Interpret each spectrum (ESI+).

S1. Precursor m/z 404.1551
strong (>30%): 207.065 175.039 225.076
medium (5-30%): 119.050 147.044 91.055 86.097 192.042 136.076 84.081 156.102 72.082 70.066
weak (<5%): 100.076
C17H26NO10+; most likely C17H22O10 as [M+NH4]+. No structure assigned. CE 27.5.
Possible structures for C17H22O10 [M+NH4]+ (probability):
- Sinapic acid O-glucoside, COc1cc(C=CC(=O)O)cc(OC)c1OC1OC(CO)C(O)C(O)C1O, p=49%
- Sinapoylhexoside, COc1cc(C=CC(=O)OC2OC(CO)C(O)C(O)C2O)cc(OC)c1O, p=18%
- not listed, p=33%
Peak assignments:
- 91.055 C7H7+
- 119.050 C8H7O+
- 147.044 C9H7O2+
- 156.102 C8H14NO2+
- 175.039 C10H7O3+
- 192.042 C10H8O4+•
- 207.065 C11H11O4+
- 225.076 C11H13O5+

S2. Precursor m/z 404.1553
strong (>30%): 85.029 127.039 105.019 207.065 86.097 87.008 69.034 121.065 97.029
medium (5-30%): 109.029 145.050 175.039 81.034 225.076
Ion formula C17H26NO10+; adduct and structure open. CE 27.5.
Peak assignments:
- 69.034 C4H5O+
- 81.034 C5H5O+
- 85.029 C4H5O2+
- 87.008 C3H3O3+
- 97.029 C5H5O2+
- 105.019 C3H5O4+
- 109.029 C6H5O2+
- 121.065 C8H9O+
- 127.039 C6H7O3+
- 145.050 C6H9O4+
- 175.039 C10H7O3+
- 207.065 C11H11O4+
- 225.076 C11H13O5+

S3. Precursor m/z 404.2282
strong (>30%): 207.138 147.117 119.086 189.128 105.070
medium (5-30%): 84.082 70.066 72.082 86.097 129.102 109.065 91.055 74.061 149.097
Ion formula C19H34NO8+; adduct and structure open. CE 27.5.
Peak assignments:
- 91.055 C7H7+
- 105.070 C8H9+
- 109.065 C7H9O+
- 119.086 C9H11+
- 147.117 C11H15+
- 149.097 C10H13O+
- 189.128 C13H17O+
- 207.138 C13H19O2+

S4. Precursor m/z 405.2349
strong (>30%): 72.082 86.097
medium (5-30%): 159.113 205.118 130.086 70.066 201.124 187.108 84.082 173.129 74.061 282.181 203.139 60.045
C17H33N4O7+; most likely C17H32N4O7 as [M+H]+. No structure assigned. Class: Polypeptides. CE 27.5.
Peak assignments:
- 60.045 C2H6NO+
- 70.066 C4H8N+
- 72.082 C4H10N+
- 74.061 C3H8NO+
- 84.082 C5H10N+
- 86.097 C5H12N+
- 130.086 C6H12NO2+
- 159.113 C7H15N2O2+
- 173.129 C8H17N2O2+
- 187.108 C8H15N2O3+
- 201.124 C9H17N2O3+
- 203.139 C9H19N2O3+
- 205.118 C8H17N2O4+
- 282.181 C14H24N3O3+

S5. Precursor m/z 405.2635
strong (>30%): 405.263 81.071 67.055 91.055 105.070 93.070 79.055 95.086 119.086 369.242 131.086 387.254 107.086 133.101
Ion formula C24H37O5+; adduct and structure open. CE 27.5.
Peak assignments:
- 67.055 C5H7+
- 79.055 C6H7+
- 81.071 C6H9+
- 91.055 C7H7+
- 93.070 C7H9+
- 95.086 C7H11+
- 105.070 C8H9+
- 107.086 C8H11+
- 119.086 C9H11+
- 131.086 C10H11+
- 133.101 C10H13+
- 369.242 C24H33O3+ (2 H2O lost)
- 387.254 C24H35O4+ (H2O lost)
- 405.263 C24H37O5+ (precursor)

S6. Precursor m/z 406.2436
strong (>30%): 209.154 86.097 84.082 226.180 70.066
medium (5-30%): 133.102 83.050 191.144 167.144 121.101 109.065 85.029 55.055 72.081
Ion formula C19H36NO8+; adduct and structure open. CE 27.5.
Peak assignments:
- 55.055 C4H7+
- 83.050 C5H7O+
- 85.029 C4H5O2+
- 109.065 C7H9O+
- 121.101 C9H13+
- 133.102 C10H13+
- 167.144 C11H19O+
- 191.144 C13H19O+
- 209.154 C13H21O2+
- 226.180 C13H24NO2+

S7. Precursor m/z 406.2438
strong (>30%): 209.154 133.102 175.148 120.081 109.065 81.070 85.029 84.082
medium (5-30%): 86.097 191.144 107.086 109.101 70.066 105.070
Ion formula C19H36NO8+; adduct and structure open. CE 27.5.
Peak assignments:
- 81.070 C6H9+
- 85.029 C4H5O2+
- 105.070 C8H9+
- 107.086 C8H11+
- 109.065 C7H9O+
- 109.101 C8H13+
- 133.102 C10H13+
- 175.148 C13H19+
- 191.144 C13H19O+
- 209.154 C13H21O2+

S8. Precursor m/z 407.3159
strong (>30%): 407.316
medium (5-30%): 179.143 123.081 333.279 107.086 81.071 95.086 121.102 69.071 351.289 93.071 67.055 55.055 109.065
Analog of FA 20:3;O2; mass difference +68.0626, +C5H8. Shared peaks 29, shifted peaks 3. Ion C25H43O4+, neutral C25H42O4. The link is tentative. CE 27.5.
Peak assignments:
- 55.055 C4H7+
- 67.055 C5H7+
- 69.071 C5H9+
- 81.071 C6H9+
- 93.071 C7H9+
- 95.086 C7H11+
- 107.086 C8H11+
- 109.065 C7H9O+
- 121.102 C9H13+
- 123.081 C8H11O+
- 179.143 C12H19O+
- 407.316 C25H43O4+ (precursor)

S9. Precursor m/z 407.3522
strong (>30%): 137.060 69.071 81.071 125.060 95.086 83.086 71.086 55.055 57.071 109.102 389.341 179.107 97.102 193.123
Ion formula C26H47O3+; adduct and structure open. CE 27.5.
Peak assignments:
- 55.055 C4H7+
- 57.071 C4H9+
- 69.071 C5H9+
- 71.086 C5H11+
- 81.071 C6H9+
- 83.086 C6H11+
- 95.086 C7H11+
- 97.102 C7H13+
- 109.102 C8H13+
- 125.060 C7H9O2+
- 137.060 C8H9O2+
- 179.107 C11H15O2+
- 193.123 C12H17O2+

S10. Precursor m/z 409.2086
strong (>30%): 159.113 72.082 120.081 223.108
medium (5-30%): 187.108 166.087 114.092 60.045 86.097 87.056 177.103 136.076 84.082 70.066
C19H29N4O6+; most likely C19H28N4O6 as [M+H]+. No structure assigned. Class: Polypeptides. CE 27.5.
Possible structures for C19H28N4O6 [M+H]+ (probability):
- CC(C)C(NC(=O)C(N)CO)C(=O)NCC(=O)NC(Cc1ccccc1)C(=O)O (in silico), p=21%
- not listed, p=79%
Peak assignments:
- 60.045 C2H6NO+
- 70.066 C4H8N+
- 72.082 C4H10N+
- 84.082 C5H10N+
- 86.097 C5H12N+
- 87.056 C3H7N2O+
- 114.092 C6H12NO+
- 120.081 C8H10N+
- 136.076 C8H10NO+
- 159.113 C7H15N2O2+
- 166.087 C9H12NO2+
- 177.103 C10H13N2O+
- 187.108 C8H15N2O3+
- 223.108 C11H15N2O3+

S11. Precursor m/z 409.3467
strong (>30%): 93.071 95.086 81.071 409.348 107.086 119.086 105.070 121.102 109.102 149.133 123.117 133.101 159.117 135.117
Ion formula C29H45O+; adduct and structure open. CE 27.5.
Peak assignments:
- 81.071 C6H9+
- 93.071 C7H9+
- 95.086 C7H11+
- 105.070 C8H9+
- 107.086 C8H11+
- 109.102 C8H13+
- 119.086 C9H11+
- 121.102 C9H13+
- 123.117 C9H15+
- 133.101 C10H13+
- 135.117 C10H15+
- 149.133 C11H17+
- 159.117 C12H15+
- 409.348 C29H45O+ (precursor)

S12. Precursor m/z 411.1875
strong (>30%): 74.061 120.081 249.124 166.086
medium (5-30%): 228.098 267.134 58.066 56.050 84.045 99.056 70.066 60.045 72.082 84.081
C18H27N4O7+; most likely C18H26N4O7 as [M+H]+. No structure assigned. Class: Polypeptides. CE 27.5.
Possible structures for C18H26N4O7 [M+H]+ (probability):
- CC(O)C(NC(=O)C(CO)NC(=O)CN)C(=O)NC(Cc1ccccc1)C(=O)O (in silico), p=22%
- not listed, p=78%
Peak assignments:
- 56.050 C3H6N+
- 58.066 C3H8N+
- 60.045 C2H6NO+
- 70.066 C4H8N+
- 72.082 C4H10N+
- 74.061 C3H8NO+
- 84.045 C4H6NO+
- 84.081 C5H10N+
- 99.056 C4H7N2O+
- 120.081 C8H10N+
- 166.086 C9H12NO2+
- 228.098 C9H14N3O4+
- 249.124 C13H17N2O3+
- 267.134 C13H19N2O4+

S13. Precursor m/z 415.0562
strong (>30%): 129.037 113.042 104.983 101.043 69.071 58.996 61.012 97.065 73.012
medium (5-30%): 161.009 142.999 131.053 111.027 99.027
No annotation. CE 27.5.

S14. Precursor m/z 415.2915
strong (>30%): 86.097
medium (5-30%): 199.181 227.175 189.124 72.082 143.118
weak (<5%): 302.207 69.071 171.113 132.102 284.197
C20H39N4O5+; most likely C20H38N4O5 as [M+H]+. No structure assigned. Class: Polypeptides. CE 27.5.
Peak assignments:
- 69.071 C5H9+
- 72.082 C4H10N+
- 86.097 C5H12N+
- 132.102 C6H14NO2+
- 143.118 C7H15N2O+
- 171.113 C8H15N2O2+
- 189.124 C8H17N2O3+
- 199.181 C11H23N2O+
- 227.175 C12H23N2O2+
- 302.207 C14H28N3O4+

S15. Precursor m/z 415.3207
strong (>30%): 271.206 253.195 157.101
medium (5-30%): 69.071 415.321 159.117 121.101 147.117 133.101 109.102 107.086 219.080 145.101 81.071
Tentative: diosgenin (C27H42O3, [M+H]+), CC1C2C(CC3C4CC=C5CC(O)CCC5(C)C4CCC32C)OC12CCC(C)CO2, or a close isomer. Belongs to Lipids and lipid-like molecules / Prenol lipids. CE 27.5.
Peak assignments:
- 69.071 C5H9+
- 107.086 C8H11+
- 109.102 C8H13+
- 121.101 C9H13+
- 133.101 C10H13+
- 145.101 C11H13+
- 147.117 C11H15+
- 157.101 C12H13+
- 159.117 C12H15+
- 253.195 C19H25+
- 271.206 C19H27O+
- 415.321 C27H43O3+ (precursor)

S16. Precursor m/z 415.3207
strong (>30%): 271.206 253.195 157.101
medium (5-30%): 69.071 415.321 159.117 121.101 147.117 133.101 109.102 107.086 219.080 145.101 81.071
Formula C27H42O3, ion [M+H]+. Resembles diosgenin (CC1CCC2(OC1)OC1CC3C4CC=C5CC(O)CCC5(C)C4CCC3(C)C1C2C) but not peak for peak; possibly an isomer. CE 27.5.
Peak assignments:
- 69.071 C5H9+
- 107.086 C8H11+
- 109.102 C8H13+
- 121.101 C9H13+
- 133.101 C10H13+
- 145.101 C11H13+
- 147.117 C11H15+
- 157.101 C12H13+
- 159.117 C12H15+
- 253.195 C19H25+
- 271.206 C19H27O+
- 415.321 C27H43O3+ (precursor)

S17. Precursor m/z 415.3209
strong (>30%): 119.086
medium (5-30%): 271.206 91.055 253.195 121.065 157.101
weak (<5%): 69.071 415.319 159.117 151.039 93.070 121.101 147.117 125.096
Ion formula C27H43O3+; adduct and structure open. Class: Prenol lipids. CE 27.5.
Peak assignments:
- 69.071 C5H9+
- 91.055 C7H7+
- 119.086 C9H11+
- 121.065 C8H9O+
- 157.101 C12H13+
- 253.195 C19H25+
- 271.206 C19H27O+
- 415.319 C27H43O3+ (precursor)

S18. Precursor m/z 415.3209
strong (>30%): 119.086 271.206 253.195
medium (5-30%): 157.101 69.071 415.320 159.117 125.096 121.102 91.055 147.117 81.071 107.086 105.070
C27H43O3+; most likely C27H42O3 as [M+H]+. No structure assigned. CE 27.5.
Possible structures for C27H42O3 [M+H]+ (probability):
- Smilagenone, CC1CCC2(OC1)OC1CC3C4CCC5CC(=O)CCC5(C)C4CCC3(C)C1C2C, p=27%
- CC1CCC2(OC1)OC1C(=O)C3C4CCC5CCCCC5(C)C4CCC3(C)C1C2C, p=6%
- CC1CCC2(OC1)OC1CC3C4CC(O)C5CC=CCC5(C)C4CCC3(C)C1C2C, p=4%
- CC1CCC2(OC1)OC1CC3C4CCC5CCCCC5(C)C4C(=O)CC3(C)C1C2C, p=4%
- not listed, p=59%
Peak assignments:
- 69.071 C5H9+
- 81.071 C6H9+
- 91.055 C7H7+
- 105.070 C8H9+
- 107.086 C8H11+
- 119.086 C9H11+
- 121.102 C9H13+
- 125.096 C8H13O+
- 147.117 C11H15+
- 157.101 C12H13+
- 159.117 C12H15+
- 253.195 C19H25+
- 271.206 C19H27O+
- 415.320 C27H43O3+ (precursor)

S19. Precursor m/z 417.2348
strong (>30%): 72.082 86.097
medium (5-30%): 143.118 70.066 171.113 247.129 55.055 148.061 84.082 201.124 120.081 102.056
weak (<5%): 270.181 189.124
C18H33N4O7+; most likely C18H32N4O7 as [M+H]+. No structure assigned. Class: Polypeptides. CE 27.5.
Possible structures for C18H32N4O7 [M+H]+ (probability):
- CC(C)CC(NC(=O)CN)C(=O)NC(C(=O)NC(CCC(=O)O)C(=O)O)C(C)C (in silico), p=10%
- CCC(C)C(NC(=O)CN)C(=O)NC(C(=O)NC(CCC(=O)O)C(=O)O)C(C)C (in silico), p=3%
- not listed, p=87%
Peak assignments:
- 55.055 C4H7+
- 70.066 C4H8N+
- 72.082 C4H10N+
- 84.082 C5H10N+
- 86.097 C5H12N+
- 102.056 C4H8NO2+
- 120.081 C8H10N+
- 143.118 C7H15N2O+
- 148.061 C5H10NO4+
- 171.113 C8H15N2O2+
- 189.124 C8H17N2O3+
- 201.124 C9H17N2O3+
- 247.129 C10H19N2O5+
- 270.181 C13H24N3O3+

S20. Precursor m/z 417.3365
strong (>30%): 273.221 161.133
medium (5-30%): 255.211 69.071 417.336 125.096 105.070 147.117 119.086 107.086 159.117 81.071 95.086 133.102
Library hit: Tigogenin; C27H44O3; [M+H]+; CC1CCC2(OC1)OC1CC3C4CCC5CC(O)CCC5(C)C4CCC3(C)C1C2C. CE 27.5.
Peak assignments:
- 69.071 C5H9+
- 81.071 C6H9+
- 95.086 C7H11+
- 105.070 C8H9+
- 107.086 C8H11+
- 119.086 C9H11+
- 125.096 C8H13O+
- 133.102 C10H13+
- 147.117 C11H15+
- 159.117 C12H15+
- 161.133 C12H17+
- 255.211 C19H27+
- 273.221 C19H29O+
- 417.336 C27H45O3+ (precursor)

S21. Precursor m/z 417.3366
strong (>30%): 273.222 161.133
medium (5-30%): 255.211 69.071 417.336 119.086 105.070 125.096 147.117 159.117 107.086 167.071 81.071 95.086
C27H44O3, seen as [M+H]+. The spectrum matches Tigogenin, CC12CCC(O)CC1CCC1C2CCC2(C)C1CC1OC3(CCC(C)CO3)C(C)C12 (MSI level 2). Class: Prenol lipids. CE 27.5.
Peak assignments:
- 69.071 C5H9+
- 81.071 C6H9+
- 95.086 C7H11+
- 105.070 C8H9+
- 107.086 C8H11+
- 119.086 C9H11+
- 125.096 C8H13O+
- 147.117 C11H15+
- 159.117 C12H15+
- 161.133 C12H17+
- 255.211 C19H27+
- 273.222 C19H29O+
- 417.336 C27H45O3+ (precursor)

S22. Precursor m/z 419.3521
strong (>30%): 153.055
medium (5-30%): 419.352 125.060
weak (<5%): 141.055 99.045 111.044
C27H47O3+; most likely C27H46O3 as [M+H]+. No structure assigned. CE 27.5.
Possible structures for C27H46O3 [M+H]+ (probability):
- CCCCCCCCCCCCCCCCCCCCC1=CC(=O)C=C(OC)C1=O (in silico), p=8%
- COc1c(O)cc(O)cc1CCC(C)CCCC(C)CCCC(C)CCC=C(C)C, p=4%
- not listed, p=88%
Peak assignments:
- 99.045 C5H7O2+
- 125.060 C7H9O2+
- 141.055 C7H9O3+
- 153.055 C8H9O3+
- 419.352 C27H47O3+ (precursor)

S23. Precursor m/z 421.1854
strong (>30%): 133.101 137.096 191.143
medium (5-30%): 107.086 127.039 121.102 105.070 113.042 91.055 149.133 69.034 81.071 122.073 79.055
Ion formula C22H29O8+; adduct and structure open. CE 27.5.
Peak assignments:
- 69.034 C4H5O+
- 79.055 C6H7+
- 81.071 C6H9+
- 91.055 C7H7+
- 105.070 C8H9+
- 107.086 C8H11+
- 121.102 C9H13+
- 127.039 C6H7O3+
- 133.101 C10H13+
- 137.096 C9H13O+
- 149.133 C11H17+
- 191.143 C13H19O+

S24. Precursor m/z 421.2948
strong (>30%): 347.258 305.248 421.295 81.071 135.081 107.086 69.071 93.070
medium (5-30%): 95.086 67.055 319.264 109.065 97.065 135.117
Ion formula C25H41O5+; adduct and structure open. CE 27.5.
Peak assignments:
- 67.055 C5H7+
- 69.071 C5H9+
- 81.071 C6H9+
- 93.070 C7H9+
- 95.086 C7H11+
- 97.065 C6H9O+
- 107.086 C8H11+
- 109.065 C7H9O+
- 135.081 C9H11O+
- 135.117 C10H15+
- 305.248 C20H33O2+
- 319.264 C21H35O2+
- 347.258 C22H35O3+ (C3H6O2 lost)
- 421.295 C25H41O5+ (precursor)

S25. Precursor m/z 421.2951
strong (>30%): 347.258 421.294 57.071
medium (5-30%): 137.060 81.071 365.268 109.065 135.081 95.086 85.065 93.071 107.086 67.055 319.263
Ion formula C25H41O5+; adduct and structure open. CE 27.5.
Peak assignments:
- 57.071 C4H9+
- 67.055 C5H7+
- 81.071 C6H9+
- 85.065 C5H9O+
- 93.071 C7H9+
- 95.086 C7H11+
- 107.086 C8H11+
- 109.065 C7H9O+
- 135.081 C9H11O+
- 137.060 C8H9O2+
- 319.263 C21H35O2+
- 347.258 C22H35O3+ (C3H6O2 lost)
- 365.268 C22H37O4+ (C3H4O lost)
- 421.294 C25H41O5+ (precursor)

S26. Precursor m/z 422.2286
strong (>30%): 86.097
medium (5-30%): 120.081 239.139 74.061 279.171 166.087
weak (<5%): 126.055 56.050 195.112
C21H32N3O6+; most likely C21H31N3O6 as [M+H]+. No structure assigned. CE 27.5.
Possible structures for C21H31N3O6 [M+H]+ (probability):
- CC(=O)NC(C(=O)NC(CC(C)C)C(=O)NC(Cc1ccccc1)C(=O)O)C(C)O (in silico), p=21%
- not listed, p=79%
Peak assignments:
- 74.061 C3H8NO+
- 86.097 C5H12N+
- 120.081 C8H10N+
- 126.055 C6H8NO2+
- 166.087 C9H12NO2+
- 239.139 C12H19N2O3+
- 279.171 C15H23N2O3+

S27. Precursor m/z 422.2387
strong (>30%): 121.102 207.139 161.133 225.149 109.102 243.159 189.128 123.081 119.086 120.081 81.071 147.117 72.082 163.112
Ion formula C19H36NO9+; adduct and structure open. CE 27.5.
Peak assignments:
- 81.071 C6H9+
- 109.102 C8H13+
- 119.086 C9H11+
- 121.102 C9H13+
- 123.081 C8H11O+
- 147.117 C11H15+
- 161.133 C12H17+
- 163.112 C11H15O+
- 189.128 C13H17O+
- 207.139 C13H19O2+
- 225.149 C13H21O3+
- 243.159 C13H23O4+

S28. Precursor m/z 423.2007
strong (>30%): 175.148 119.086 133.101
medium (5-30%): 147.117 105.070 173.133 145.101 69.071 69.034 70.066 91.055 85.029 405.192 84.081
Ion formula C22H31O8+; adduct and structure open. CE 27.5.
Peak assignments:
- 69.034 C4H5O+
- 69.071 C5H9+
- 85.029 C4H5O2+
- 91.055 C7H7+
- 105.070 C8H9+
- 119.086 C9H11+
- 133.101 C10H13+
- 145.101 C11H13+
- 147.117 C11H15+
- 173.133 C13H17+
- 175.148 C13H19+
- 405.192 C22H29O7+ (H2O lost)

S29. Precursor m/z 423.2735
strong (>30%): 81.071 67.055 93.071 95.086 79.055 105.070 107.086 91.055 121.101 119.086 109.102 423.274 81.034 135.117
Ion formula C24H39O6+; adduct and structure open. CE 27.5.
Peak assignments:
- 67.055 C5H7+
- 79.055 C6H7+
- 81.034 C5H5O+
- 81.071 C6H9+
- 91.055 C7H7+
- 93.071 C7H9+
- 95.086 C7H11+
- 105.070 C8H9+
- 107.086 C8H11+
- 109.102 C8H13+
- 119.086 C9H11+
- 121.101 C9H13+
- 135.117 C10H15+
- 423.274 C24H39O6+ (precursor)

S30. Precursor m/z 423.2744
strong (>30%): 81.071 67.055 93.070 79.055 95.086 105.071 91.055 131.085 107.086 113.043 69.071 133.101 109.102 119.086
Ion formula C24H39O6+; adduct and structure open. CE 27.5.
Peak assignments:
- 67.055 C5H7+
- 69.071 C5H9+
- 79.055 C6H7+
- 81.071 C6H9+
- 91.055 C7H7+
- 93.070 C7H9+
- 95.086 C7H11+
- 105.071 C8H9+
- 107.086 C8H11+
- 109.102 C8H13+
- 119.086 C9H11+
- 131.085 C10H11+
- 133.101 C10H13+

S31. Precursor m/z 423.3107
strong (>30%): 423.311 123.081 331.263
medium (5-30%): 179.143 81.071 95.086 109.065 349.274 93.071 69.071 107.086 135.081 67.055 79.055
C25H43O5+; most likely C25H42O5 as [M+H]+. No structure assigned. CE 27.5.
Possible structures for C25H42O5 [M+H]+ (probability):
- CCCCCc1oc(C=CCCCCCCCCC(=O)OCC(O)CO)c(C)c1C (in silico), p=16%
- not listed, p=84%
Peak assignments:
- 67.055 C5H7+
- 69.071 C5H9+
- 79.055 C6H7+
- 81.071 C6H9+
- 93.071 C7H9+
- 95.086 C7H11+
- 107.086 C8H11+
- 109.065 C7H9O+
- 123.081 C8H11O+
- 135.081 C9H11O+
- 179.143 C12H19O+
- 331.263 C22H35O2+ (C3H8O3 lost)
- 349.274 C22H37O3+ (C3H6O2 lost)
- 423.311 C25H43O5+ (precursor)

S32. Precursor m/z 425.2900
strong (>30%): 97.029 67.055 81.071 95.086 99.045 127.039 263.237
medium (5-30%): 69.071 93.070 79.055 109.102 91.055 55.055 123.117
Ion formula C24H41O6+; adduct and structure open. CE 27.5.
Peak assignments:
- 55.055 C4H7+
- 67.055 C5H7+
- 69.071 C5H9+
- 79.055 C6H7+
- 81.071 C6H9+
- 91.055 C7H7+
- 93.070 C7H9+
- 95.086 C7H11+
- 97.029 C5H5O2+
- 99.045 C5H7O2+
- 109.102 C8H13+
- 123.117 C9H15+
- 127.039 C6H7O3+
- 263.237 C18H31O+

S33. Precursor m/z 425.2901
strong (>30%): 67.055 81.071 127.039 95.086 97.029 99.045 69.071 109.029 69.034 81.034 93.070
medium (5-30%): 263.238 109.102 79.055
Ion formula C24H41O6+; adduct and structure open. CE 27.5.
Peak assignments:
- 67.055 C5H7+
- 69.034 C4H5O+
- 69.071 C5H9+
- 79.055 C6H7+
- 81.034 C5H5O+
- 81.071 C6H9+
- 93.070 C7H9+
- 95.086 C7H11+
- 97.029 C5H5O2+
- 99.045 C5H7O2+
- 109.029 C6H5O2+
- 109.102 C8H13+
- 127.039 C6H7O3+
- 263.238 C18H31O+

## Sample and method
Species named by the depositors: Allium macrostemon
MS platform: Q Exactive
Data set: Reference metabolome of Allium macrostemon, several tissues, redundant spectra removed
